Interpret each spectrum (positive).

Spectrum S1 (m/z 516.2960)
110.071[113]; 120.080[215]; 121.099[64] C9H13+; 126.020[1000] C2H8NO3S+
128.014[78]; 129.100[99]; 133.101[65] C10H13+; 135.115[78] C10H15+
147.117[126] C8H19S+; 159.112[185]; 161.129[199] C12H17+; 173.129[66] C13H17+
175.145[62] C13H19+; 177.125[62] C12H17O+; 185.132[110] C14H17+; 199.144[176]
208.060[183] C10H10NO4+; 211.140[60]; 213.162[87] C16H21+; 225.163[65] C17H21+
229.157[58] C16H21O+; 302.138[71]; 309.254[80] C23H33+; 314.142[91] C15H24NO4S+
319.241[177]; 320.244[70]; 337.249[534] C24H33O+; 338.253[160]
355.260[284]; 356.264[105]; 462.263[382] C26H40NO4S+; 463.264[108]
464.278[235]; 465.281[114]; 480.277[314] C26H42NO5S+; 481.279[123]
Annotation: C26H45NO7S, [M+H]+: taurohyocholic acid or an isomer (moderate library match). CC(CCC(=O)NCCS(=O)(=O)O)C1CCC2C3C(O)C(O)C4CC(O)CCC4(C)C3CCC12C. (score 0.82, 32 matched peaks). It comes off at 244 s.

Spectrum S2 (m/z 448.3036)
133.099[121] C10H13+; 145.099[140] C11H13+; 147.115[244] C11H15+; 149.130[150] C11H17+
157.103[94]; 158.080[196] C7H12NO3+; 159.115[268] C12H15+; 161.131[384] C12H17+
163.111[115] C11H15O+; 173.130[136] C13H17+; 175.109[98] C12H15O+; 175.146[93] C13H19+
177.126[115] C12H17O+; 185.129[112] C14H17+; 189.119[88]; 193.086[152] C11H13O3+
199.145[204] C15H19+; 209.129[108] C16H17+; 211.147[142] C16H19+; 213.163[228] C16H21+
229.158[102] C16H21O+; 241.157[95] C17H21O+; 295.217[98]; 309.259[172]
319.238[421] C24H31+; 320.243[120]; 337.249[1000] C24H33O+; 338.254[252]
355.260[443] C24H35O2+; 356.268[118]; 412.281[437] C26H38NO3+; 413.286[128]
430.294[319] C26H40NO4+; 431.296[88]; 445.347[91]; 446.359[202]
Annotation: The ion is C26H42NO5+. Likely class: Steroids and steroid derivatives. Confidence 1.00. It comes off at 250 s.

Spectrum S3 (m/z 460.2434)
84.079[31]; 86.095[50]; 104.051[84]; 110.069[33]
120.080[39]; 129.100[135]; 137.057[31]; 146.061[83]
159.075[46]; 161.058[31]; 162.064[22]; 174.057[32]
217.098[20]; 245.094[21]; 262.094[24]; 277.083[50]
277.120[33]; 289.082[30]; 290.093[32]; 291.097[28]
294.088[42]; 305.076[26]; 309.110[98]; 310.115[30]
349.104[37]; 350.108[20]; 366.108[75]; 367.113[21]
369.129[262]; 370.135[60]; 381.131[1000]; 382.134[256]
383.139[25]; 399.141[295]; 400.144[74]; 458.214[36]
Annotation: No annotation. It comes off at 231 s.

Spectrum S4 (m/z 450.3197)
107.084[115] C8H11+; 119.084[112] C9H11+; 121.099[133] C9H13+; 133.099[198] C10H13+
135.115[240] C10H15+; 145.099[134] C11H13+; 147.115[264] C11H15+; 149.131[222] C11H17+
158.079[259] C7H12NO3+; 159.115[205] C12H15+; 161.131[418] C12H17+; 163.110[102] C11H15O+
163.146[94] C12H19+; 173.130[110] C13H17+; 175.146[273] C13H19+; 177.126[205] C12H17O+
185.131[102] C14H17+; 187.146[117] C14H19+; 189.125[91] C13H17O+; 189.162[111] C14H21+
199.146[96] C15H19+; 201.162[324] C15H21+; 203.141[109] C14H19O+; 211.146[122] C16H19+
213.162[119] C16H21+; 215.177[237] C16H23+; 229.157[105] C16H21O+; 238.142[92] C13H20NO3+
239.177[89] C18H23+; 252.157[95] C14H22NO3+; 321.256[463] C24H33+; 322.259[128]
339.267[871] C24H35O+; 340.270[255]; 414.298[1000] C26H40NO3+; 415.302[316]
Annotation: The ion is C26H44NO5+. Likely class: Steroids and steroid derivatives. May be an in-source fragment. Confidence 1.00. It comes off at 255 s.

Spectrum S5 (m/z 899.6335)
149.131[11]; 158.079[24]; 161.130[18]; 175.145[20]
201.161[18]; 215.177[14]; 238.142[15]; 252.156[17]
264.157[12]; 266.173[11]; 278.173[11]; 321.255[39]
332.221[10]; 339.266[155] C24H35O+; 340.269[40]; 357.276[22]
412.282[16]; 414.298[1000] C26H40NO3+; 415.301[284]; 416.304[39]
432.309[322] C26H42NO4+; 433.312[86]; 434.316[14]; 450.318[117] C26H44NO5+
451.322[36]
Annotation: The ion is C52H87N2O10+. Confidence 1.00. It comes off at 253 s.

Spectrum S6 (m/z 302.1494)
70.066[21]; 114.053[102]; 115.053[32]; 116.070[60]
117.055[23]; 118.062[23]; 125.069[40]; 130.063[164]
131.067[17]; 132.080[464] C9H10N+; 133.083[46]; 142.063[70]
143.069[22]; 144.080[85] C10H10N+; 158.083[13]; 159.091[1000] C10H11N2+
160.093[90]; 170.059[190] C11H8NO+; 171.060[11]; 171.078[16]
172.074[16]; 257.124[12] C15H17N2O2+; 285.123[45] C16H17N2O3+
Annotation: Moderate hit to trp-pro, NC(Cc1c[nH]c2ccccc12)C(=O)N1CCCC1C(=O)O; C16H19N3O3 as [M+H]+. The formula is firmer than the structure. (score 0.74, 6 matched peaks). It comes off at 169 s.

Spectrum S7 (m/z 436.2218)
120.079[255] C8H10N+; 145.026[136] C9H5O2+; 146.033[151] C7H4N3O+; 155.115[60] C8H15N2O+
171.078[96] C12H11O+; 172.144[52] C8H18N3O+; 198.089[199] C13H12NO+; 202.084[101] C12H12NO2+
203.091[146]; 210.111[50] C11H16NO3+; 228.099[67] C14H14NO2+; 230.117[63] C14H16NO2+
246.110[82] C14H16NO3+; 263.069[68] C17H11O3+; 264.121[287] C14H18NO4+; 265.084[445] C17H13O3+
266.089[82]; 290.079[173] C18H12NO3+; 291.064[612] C18H11O4+; 292.067[112]
293.078[100] C18H13O4+; 311.173[48] C19H23N2O2+; 320.123[62] C20H18NO3+; 347.138[131]
348.121[1000] C21H18NO4+; 349.125[234]; 350.131[48]; 357.181[313]
362.140[68]; 365.148[83] C21H21N2O4+; 387.189[70]; 405.200[72]
418.212[96] C25H28N3O3+; 419.195[507] C25H27N2O4+; 420.198[169]; 436.222[946] C25H30N3O4+ precursor
Annotation: Likely formula C25H29N3O4 ([M+H]+, ion C25H30N3O4+). Confidence 0.95. It comes off at 218 s.
Ranked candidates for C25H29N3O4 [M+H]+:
  Cadabicine, O=C1C=Cc2ccc(O)c(c2)Oc2ccc(cc2)C=CC(=O)NCCCNCCCCN1: 0.28
  O=C1C=Cc2ccc(cc2)Oc2cc(ccc2O)C=CC(=O)NCCCNCCCCN1 (in silico): 0.08
  none of these: 0.64

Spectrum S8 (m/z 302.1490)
70.066[19]; 114.053[67]; 115.057[18]; 116.068[41]
117.054[41]; 125.068[21]; 130.064[153]; 131.066[19]
132.079[295] C9H10N+; 133.083[42]; 142.064[89]; 143.068[18]
144.078[58] C10H10N+; 145.047[17]; 145.081[16]; 159.090[1000] C10H11N2+
160.074[42]; 160.095[102]; 170.059[150] C11H8NO+; 171.058[30]
257.124[25] C15H17N2O2+; 285.121[48] C16H17N2O3+
Annotation: C16H19N3O3, [M+H]+: trp-pro or an isomer (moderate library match). NC(Cc1c[nH]c2ccccc12)C(=O)N1CCCC1C(=O)O. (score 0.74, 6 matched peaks). It comes off at 162 s.

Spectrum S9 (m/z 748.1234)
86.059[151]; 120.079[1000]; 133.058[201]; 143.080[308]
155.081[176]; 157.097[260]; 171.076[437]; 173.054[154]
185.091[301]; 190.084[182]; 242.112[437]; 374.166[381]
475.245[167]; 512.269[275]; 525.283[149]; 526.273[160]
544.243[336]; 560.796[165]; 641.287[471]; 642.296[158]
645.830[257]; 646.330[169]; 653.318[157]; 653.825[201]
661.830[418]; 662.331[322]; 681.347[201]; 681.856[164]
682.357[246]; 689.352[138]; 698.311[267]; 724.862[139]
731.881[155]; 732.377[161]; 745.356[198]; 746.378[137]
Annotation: No annotation. It comes off at 181 s.

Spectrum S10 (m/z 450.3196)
105.069[103]; 107.084[128] C8H11+; 119.083[102] C9H11+; 121.099[128] C9H13+
133.100[242] C10H13+; 135.114[199] C10H15+; 145.099[171] C11H13+; 147.115[318] C11H15+
149.130[173] C11H17+; 158.079[185] C7H12NO3+; 159.115[242] C12H15+; 161.131[377] C12H17+
163.110[119] C11H15O+; 163.146[101]; 173.130[112] C13H17+; 175.147[250] C13H19+
177.125[145] C12H17O+; 185.131[118] C14H17+; 187.148[137] C14H19+; 189.125[109] C13H17O+
199.146[141] C15H19+; 201.162[258] C15H21+; 211.146[188] C16H19+; 213.161[359] C16H21+
215.177[225] C16H23+; 227.177[130] C17H23+; 229.157[115] C16H21O+; 254.200[126]
321.255[522] C24H33+; 322.259[152]; 339.266[1000] C24H35O+; 340.270[281]
357.276[112]; 414.298[599] C26H40NO3+; 415.302[202]; 447.290[112]
Annotation: [M+H]+ of Glycoursodeoxycholic acid (C26H43NO5); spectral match. CC(CCC(=O)NCC(=O)O)C1CCC2C3C(O)CC4CC(O)CCC4(C)C3CCC12C Alternative with the same formula: glycodeoxycholic acid (CC(CCC(=O)NCC(=O)O)C1CCC2C3CCC4CC(O)CCC4(C)C3CC(O)C12C). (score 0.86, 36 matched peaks). It comes off at 254 s.

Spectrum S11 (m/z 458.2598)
86.060[282] C4H8NO+; 86.096[94] C5H12N+; 118.085[34]; 120.084[51]
127.090[43]; 129.100[63] C6H13N2O+; 143.080[257] C6H11N2O2+; 143.116[130] C7H15N2O+
150.056[64]; 155.079[59] C7H11N2O2+; 171.076[570] C7H11N2O3+; 172.078[48]
175.106[232] C7H15N2O3+; 189.086[52] C7H13N2O4+; 288.154[1000] C12H22N3O5+; 289.158[144]
Annotation: Likely formula C20H35N5O7 ([M+H]+, ion C20H36N5O7+). Likely class: Carboxylic acids and derivatives. Confidence 0.98. It comes off at 173 s.

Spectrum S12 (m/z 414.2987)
81.069[279] C6H9+; 93.068[209] C7H9+; 105.069[261] C8H9+; 107.084[412] C8H11+
109.100[305] C8H13+; 119.084[492] C9H11+; 121.099[318] C9H13+; 133.100[662] C10H13+
135.114[544] C10H15+; 145.098[445] C11H13+; 147.115[757] C11H15+; 149.130[488] C11H17+
157.100[279] C12H13+; 158.080[421] C7H12NO3+; 159.115[542] C12H15+; 161.131[939] C12H17+
163.110[240] C11H15O+; 163.146[250] C12H19+; 173.130[357] C13H17+; 175.146[545] C13H19+
177.126[441] C12H17O+; 185.131[316] C14H17+; 187.146[251] C14H19+; 199.148[228] C15H19+
201.161[564] C15H21+; 203.141[212] C14H19O+; 211.146[308] C16H19+; 213.161[293] C16H21+
215.178[541] C16H23+; 225.161[180] C17H21+; 227.178[204] C17H23+; 241.194[285] C18H25+
321.255[519] C24H33+; 339.267[1000] C24H35O+; 340.269[220]; 414.299[597] C26H40NO3+ precursor
Annotation: The ion is C26H40NO3+. Likely class: Steroids and steroid derivatives. May be an in-source fragment. Confidence 1.00. It comes off at 255 s.

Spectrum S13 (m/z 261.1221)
68.050[18]; 86.059[121]; 86.096[34]; 87.061[19]
91.053[31]; 93.066[17]; 98.046[16]; 103.054[84] C8H7+
105.066[13]; 114.054[181] C5H8NO2+; 115.055[25]; 120.079[1000] C8H10N+
121.082[77]; 131.047[24] C9H7O+; 142.073[13]; 148.076[16]
151.052[15]; 152.055[17]; 153.068[27]; 158.031[31]
169.060[47]; 170.033[23]; 170.067[629]; 170.095[88]
171.072[45]; 233.127[52] C13H17N2O2+; 261.123[137] C14H17N2O3+ precursor
Annotation: Level 3: C14H16N2O3 | [M+H]+ | cyclo(Phe-4-Hyp) or isomer | O=C1NC(Cc2ccccc2)C(=O)N2CC(O)CC12. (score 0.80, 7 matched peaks). It comes off at 151 s.

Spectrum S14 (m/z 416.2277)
81.070[44] C6H9+; 84.079[46] C5H10N+; 86.059[35]; 99.043[41] C5H7O2+
101.022[42] C4H5O3+; 102.090[69] C5H12NO+; 115.038[97] C5H7O3+; 120.081[33]
123.116[288] C9H15+; 127.085[103]; 129.101[67]; 143.114[30]
145.047[241] C6H9O4+; 155.077[79]; 159.063[330] C7H11O4+; 162.076[29]
170.061[39]; 171.077[27]; 202.105[783] C9H16NO4+; 203.109[112]
216.080[40]; 216.122[1000] C10H18NO4+; 217.128[77]; 228.119[40]
242.138[92] C12H20NO4+; 244.133[29]; 250.050[62]; 263.137[126]
320.163[35]; 416.230[265]
Annotation: Likely formula C20H33NO8 ([M+H]+, ion C20H34NO8+). Confidence 0.95. It comes off at 197 s.
Ranked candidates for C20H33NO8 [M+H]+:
  COC(=O)CCC(=O)OCCN1C(C)(C)CC(OC(=O)CCC(=O)O)CC1(C)C (in silico): 0.17
  none of these: 0.83

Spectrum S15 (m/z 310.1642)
119.047[34] C8H7O+; 147.045[66]; 175.038[393]; 176.038[42]
207.064[303] C11H11O4+ (*C(=O)C=Cc1cc(OC)c(O)c(OC)c1); 208.070[58]; 236.066[50]; 251.090[1000] C13H15O5+ (*CCOC(=O)C=Cc1cc(OC)c(O)c(OC)c1)
252.093[84]
Annotation: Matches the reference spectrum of Sinapine. Formula C16H24NO5, ion [M]+, structure COc1cc(C=CC(=O)OCC[N+](C)(C)C)cc(OC)c1O. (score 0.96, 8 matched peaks). It comes off at 159 s.

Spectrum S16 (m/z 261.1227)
68.048[21]; 84.044[78]; 86.060[149]; 86.096[44]
91.054[18]; 96.041[17]; 103.053[73] C8H7+; 105.069[23]
114.054[192] C5H8NO2+; 116.067[27]; 120.079[1000] C8H10N+; 121.083[67]
126.038[19]; 129.063[18]; 131.047[31] C9H7O+; 132.098[84]
142.072[16]; 148.073[17]; 152.058[23]; 153.068[26]
158.029[20]; 169.059[48]; 170.068[582]; 171.069[60]
171.097[16]; 197.128[27]; 233.129[62]; 261.123[151] C14H17N2O3+ precursor
Annotation: Formula C14H16N2O3, ion [M+H]+. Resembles cyclo(Phe-4-Hyp) (O=C1NC(Cc2ccccc2)C(=O)N2CC(O)CC12) but not peak for peak; possibly an isomer. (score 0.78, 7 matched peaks). It comes off at 148 s.

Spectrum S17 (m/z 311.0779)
92.046[77]; 93.055[24] C3H9O3+; 108.043[460] C6H6NO+; 109.047[35]
110.057[47]; 117.034[26]; 121.062[68]; 123.078[15]
124.049[24]; 127.052[16] C10H7+; 141.044[20]; 145.027[57]
154.059[104] C6H8N3O2+; 155.066[71]; 156.009[415] C6H6NO2S+; 156.074[1000] C6H10N3O2+
157.047[30]; 157.074[49]; 173.056[97]; 175.035[15]
177.054[57]; 199.120[17]; 218.021[84] C6H8N3O4S+; 230.074[59]
245.100[129] C12H13N4O2+; 246.099[19]; 251.089[19]; 295.106[18]
311.077[147] C12H15N4O4S+ precursor
Annotation: Level 2: Sulfadimethoxine | C12H14N4O4S | [M+H]+ | c1(S(=O)(=O)Nc2cc(OC)nc(OC)n2)ccc(N)cc1 Could also be Sulfadoxine (COc1ncnc(NS(=O)(=O)c2ccc(N)cc2)c1OC). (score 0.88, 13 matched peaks). It comes off at 244 s.

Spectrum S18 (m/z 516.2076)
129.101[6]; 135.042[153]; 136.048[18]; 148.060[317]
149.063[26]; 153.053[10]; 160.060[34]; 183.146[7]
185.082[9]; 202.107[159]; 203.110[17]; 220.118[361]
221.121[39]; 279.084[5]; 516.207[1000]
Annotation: No annotation. It comes off at 210 s.

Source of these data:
Source given for the study: food metagenome
MS platform: maXis
Sample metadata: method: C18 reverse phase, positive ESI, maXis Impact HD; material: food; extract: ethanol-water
Dataset: GFOP - Food - Plate1-26;28
